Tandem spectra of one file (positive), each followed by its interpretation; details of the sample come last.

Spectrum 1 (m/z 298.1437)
vs (>50%): m/z 131.0494 [C9H7O+]
s (15-50%): m/z 103.0550 [C8H7+],151.0756 [C9H11O2+],168.0041
m (4-15%): m/z 91.0539 [C7H7+],119.0480,123.0823,132.0532,136.0525,186.0139,219.0200,286.0458
Result: The ion is C18H20NO3+. Estimated probability 1.00. RT 5.2 min.

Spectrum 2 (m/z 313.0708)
vs (>50%): m/z 180.0055
s (15-50%): m/z 198.0158 [C8H6O6+•],282.0536 [C16H10O5+•],297.0754,298.0458,313.0699 [C17H13O6+ (precursor)]
m (4-15%): m/z 131.0501 [C9H7O+],181.0096,191.0338 [C10H7O4+],195.0301 [C9H7O5+],221.0443 [C11H9O5+],280.0364,281.0430,298.0814
Result: Ion C17H13O6+, likely [M+H]+ of C17H12O6; structure open. Estimated probability 0.90. RT 5.4 min.
Candidates for C17H12O6 [M+H]+, with the chance of each: Betavulgarin, COc1c2c(cc3occ(-c4ccccc4O)c(=O)c13)OCO2 (0.33); Irisone A, COc1ccccc1-c1coc2cc3c(c(O)c2c1=O)OCO3 (0.17); something else (0.50)

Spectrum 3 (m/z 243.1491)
vs (>50%): m/z 243.1503 [C15H19N2O+ (precursor)]
s (15-50%): m/z 91.0546 [C7H7+],118.0660 [C8H8N+]
m (4-15%): m/z 81.0704 [C6H9+],98.0982,117.0565,186.0789 [C11H10N2O+•]
w (<4%): m/z 143.0726 [C10H9N+•]
Result: Ion C15H19N2O+, likely [M+H]+ of C15H18N2O; structure open. Estimated probability 0.96. RT 6.3 min.
Candidates for C15H18N2O [M+H]+, with the chance of each: CC(C)CCC1=NC(=Cc2ccccc2)C(=O)N1 (in silico) (0.10); something else (0.90)

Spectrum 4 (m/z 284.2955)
vs (>50%): m/z 284.2954 [C18H38NO+ (precursor)]
s (15-50%): m/z 266.2844 [C18H36N+]
m (4-15%): m/z 84.0821 [C5H10N+]
Result: The ion is C18H38NO+. Estimated probability 1.00. RT 9.8 min.

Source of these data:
Source given for the study: food metagenome
Mass spectrometer: maXis
Sample: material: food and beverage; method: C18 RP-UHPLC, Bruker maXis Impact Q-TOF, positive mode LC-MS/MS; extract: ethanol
Dataset: Global Foodomics dataset 3500
Accession: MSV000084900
